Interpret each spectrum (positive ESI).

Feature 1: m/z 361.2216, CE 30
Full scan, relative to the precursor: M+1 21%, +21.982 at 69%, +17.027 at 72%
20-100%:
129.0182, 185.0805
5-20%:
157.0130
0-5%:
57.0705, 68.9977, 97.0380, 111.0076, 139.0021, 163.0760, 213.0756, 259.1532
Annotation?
Putatively Tributyl citrate (C18H32O7, [M+H]+): CCCCOC(=O)CC(O)(CC(=O)OCCCC)C(=O)OCCCC. tR 1181 s.
Peak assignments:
m/z 185.0805 C9H13O4+
m/z 157.0130 C6H5O5+
m/z 129.0182 C5H5O4+
m/z 111.0076 C5H3O3+
m/z 68.9977 C3HO2+
m/z 57.0705 C4H9+ from *CCCC

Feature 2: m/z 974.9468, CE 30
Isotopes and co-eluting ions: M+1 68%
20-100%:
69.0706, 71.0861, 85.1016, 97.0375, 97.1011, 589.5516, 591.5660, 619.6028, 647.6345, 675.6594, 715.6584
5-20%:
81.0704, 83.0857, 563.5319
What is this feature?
C63H124NO5+; most likely C63H120O5 as [M+NH4]+. No structure assigned. Estimated probability 0.96. tR 1183 s.
Peak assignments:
m/z 647.6345 C43H83O3+
m/z 619.6028 C41H79O3+
m/z 97.1011 C7H13+
m/z 85.1016 C6H13+
m/z 83.0857 C6H11+
m/z 81.0704 C6H9+
m/z 71.0861 C5H11+
m/z 69.0706 C5H9+

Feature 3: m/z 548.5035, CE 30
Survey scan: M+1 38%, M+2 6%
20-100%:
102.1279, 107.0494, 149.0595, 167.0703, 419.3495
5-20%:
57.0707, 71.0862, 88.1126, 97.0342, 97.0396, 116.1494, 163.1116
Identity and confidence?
The ion is C35H66NO3+. Likely class: Fatty Acyls. Estimated probability 0.99. tR 1180 s.
Peak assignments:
m/z 167.0703 C9H11O3+
m/z 163.1116 C11H15O+
m/z 149.0595 C9H9O2+
m/z 107.0494 C7H7O+
m/z 71.0862 C5H11+
m/z 57.0707 C4H9+

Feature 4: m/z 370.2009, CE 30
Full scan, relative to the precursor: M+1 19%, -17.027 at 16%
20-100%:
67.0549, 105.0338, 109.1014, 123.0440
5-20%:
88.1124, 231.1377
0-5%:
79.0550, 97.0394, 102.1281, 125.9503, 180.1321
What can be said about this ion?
The ion is C22H28NO4+. Estimated probability 1.00. tR 1178 s.
Peak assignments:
m/z 231.1377 C15H19O2+
m/z 123.0440 C7H7O2+
m/z 109.1014 C8H13+
m/z 105.0338 C7H5O+
m/z 67.0549 C5H7+

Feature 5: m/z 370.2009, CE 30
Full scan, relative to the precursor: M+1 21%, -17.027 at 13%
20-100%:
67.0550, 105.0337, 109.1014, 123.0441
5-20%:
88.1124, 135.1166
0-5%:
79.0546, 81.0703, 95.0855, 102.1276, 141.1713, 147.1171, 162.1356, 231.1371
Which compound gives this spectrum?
The ion is C22H28NO4+. Likely class: Benzene and substituted derivatives. Estimated probability 1.00. tR 1189 s.
Peak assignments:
m/z 135.1166 C10H15+
m/z 123.0441 C7H7O2+
m/z 109.1014 C8H13+
m/z 105.0337 C7H5O+
m/z 67.0550 C5H7+

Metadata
Species: Mus musculus
Acquired on: Thermo Q Exactive Plus Orbitrap
This injection: strain: N2A Piezo1 knockout cell line; material: Neuro2A cells; method: positive ionization, reversed phase lipidomics; time: 48 hours after transfection; chromatography: Reversed phase; Agilent InfinityLab Poroshell 120 EC-C18 (100 x 3mm,2.7um)
Project: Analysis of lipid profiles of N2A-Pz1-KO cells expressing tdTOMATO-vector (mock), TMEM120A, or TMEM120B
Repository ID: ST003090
